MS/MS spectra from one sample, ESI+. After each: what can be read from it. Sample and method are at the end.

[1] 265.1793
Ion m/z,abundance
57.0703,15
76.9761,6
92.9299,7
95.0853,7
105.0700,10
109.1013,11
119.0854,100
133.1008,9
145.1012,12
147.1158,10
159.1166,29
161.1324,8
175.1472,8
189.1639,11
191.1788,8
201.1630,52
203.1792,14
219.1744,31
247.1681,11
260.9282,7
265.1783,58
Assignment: Ion formula C16H25O3+; adduct and structure open. Estimated probability 0.99. It comes off at 5.6 min.
Fragment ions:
57.0703 C4H9+
95.0853 C7H11+
105.0700 C8H9+
109.1013 C8H13+
119.0854 C9H11+
133.1008 C10H13+
145.1012 C11H13+
147.1158 C11H15+
159.1166 C12H15+
161.1324 C12H17+
175.1472 C13H19+ (loss of C3H6O3)
189.1639 C14H21+ (loss of C2H4O3)
191.1788 C14H23+ (loss of C2H2O3)
201.1630 C15H21+ (loss of CH2O2 + H2O)
203.1792 C15H23+ (loss of CH2O3)
219.1744 C15H23O+ (loss of CH2O2)
247.1681 C16H23O2+ (loss of H2O)
265.1783 C16H25O3+ precursor

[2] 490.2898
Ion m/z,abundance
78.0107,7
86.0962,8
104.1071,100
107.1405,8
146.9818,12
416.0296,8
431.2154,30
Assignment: [M+Na]+ of LPC 14:0, C22H46NO7P. Estimated probability 0.98. It comes off at 5.7 min.
Fragment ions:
86.0962 C5H12N+
104.1071 C5H14NO+
146.9818 C2H5NaO4P+
431.2154 C19H37NaO7P+ (loss of C3H9N)

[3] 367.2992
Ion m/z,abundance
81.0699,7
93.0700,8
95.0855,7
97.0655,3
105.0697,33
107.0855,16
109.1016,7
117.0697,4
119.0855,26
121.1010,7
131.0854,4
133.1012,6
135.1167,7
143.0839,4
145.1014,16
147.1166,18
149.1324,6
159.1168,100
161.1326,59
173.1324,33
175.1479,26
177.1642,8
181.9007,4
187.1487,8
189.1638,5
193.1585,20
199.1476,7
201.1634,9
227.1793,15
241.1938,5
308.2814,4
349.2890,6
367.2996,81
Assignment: Ion formula C26H39O+; adduct and structure open. Estimated probability 0.94. It comes off at 5.5 min.
Fragment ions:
81.0699 C6H9+
93.0700 C7H9+
95.0855 C7H11+
105.0697 C8H9+
107.0855 C8H11+
109.1016 C8H13+
119.0855 C9H11+
121.1010 C9H13+
131.0854 C10H11+
133.1012 C10H13+
135.1167 C10H15+
145.1014 C11H13+
147.1166 C11H15+
149.1324 C11H17+
159.1168 C12H15+
161.1326 C12H17+
173.1324 C13H17+
175.1479 C13H19+
177.1642 C13H21+
187.1487 C14H19+
189.1638 C14H21+
193.1585 C13H21O+
199.1476 C15H19+
201.1634 C15H21+
227.1793 C17H23+
241.1938 C18H25+
349.2890 C26H37+ (loss of H2O)
367.2996 C26H39O+ precursor

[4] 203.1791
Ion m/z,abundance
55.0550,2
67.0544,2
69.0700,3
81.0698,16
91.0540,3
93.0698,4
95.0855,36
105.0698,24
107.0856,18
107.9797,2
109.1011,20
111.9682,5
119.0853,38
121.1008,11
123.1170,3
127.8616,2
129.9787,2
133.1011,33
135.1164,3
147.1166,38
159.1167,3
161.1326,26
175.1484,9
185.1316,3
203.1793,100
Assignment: Ion formula C15H23+; adduct and structure open. Estimated probability 1.00. It comes off at 5.4 min.
Fragment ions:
55.0550 C4H7+
67.0544 C5H7+
69.0700 C5H9+
81.0698 C6H9+
91.0540 C7H7+
93.0698 C7H9+
95.0855 C7H11+
105.0698 C8H9+ (loss of C7H14)
107.0856 C8H11+ (loss of C7H12)
109.1011 C8H13+ (loss of C7H10)
119.0853 C9H11+ (loss of C6H12)
121.1008 C9H13+ (loss of C6H10)
123.1170 C9H15+ (loss of C6H8)
133.1011 C10H13+ (loss of C5H10)
135.1164 C10H15+ (loss of C5H8)
147.1166 C11H15+ (loss of C4H8)
159.1167 C12H15+ (loss of C3H8)
161.1326 C12H17+ (loss of C3H6)
175.1484 C13H19+ (loss of C2H4)
203.1793 C15H23+ precursor

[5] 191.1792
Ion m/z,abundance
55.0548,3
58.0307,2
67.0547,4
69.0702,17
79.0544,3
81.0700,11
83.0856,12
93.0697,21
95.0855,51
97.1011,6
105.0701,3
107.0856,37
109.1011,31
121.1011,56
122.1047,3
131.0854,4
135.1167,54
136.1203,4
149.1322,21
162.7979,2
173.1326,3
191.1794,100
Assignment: Ion formula C14H23+; adduct and structure open. Estimated probability 1.00. It comes off at 5.7 min.
Fragment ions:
55.0548 C4H7+
67.0547 C5H7+
69.0702 C5H9+
79.0544 C6H7+
81.0700 C6H9+
83.0856 C6H11+
93.0697 C7H9+ (loss of C7H14)
95.0855 C7H11+ (loss of C7H12)
97.1011 C7H13+ (loss of C7H10)
105.0701 C8H9+ (loss of C6H14)
107.0856 C8H11+ (loss of C6H12)
109.1011 C8H13+ (loss of C6H10)
121.1011 C9H13+ (loss of C5H10)
135.1167 C10H15+ (loss of C4H8)
149.1322 C11H17+ (loss of C3H6)
191.1794 C14H23+ precursor

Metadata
Source: Rattus
Mass spectrometer: Q Exactive
Preparation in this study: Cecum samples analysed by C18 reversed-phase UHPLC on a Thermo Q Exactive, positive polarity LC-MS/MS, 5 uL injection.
Material: cecum
Method: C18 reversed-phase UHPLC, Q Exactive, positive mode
Dataset: SEED - Rat Cecum
Tags: SEED, CMI, rat, cecum
Repository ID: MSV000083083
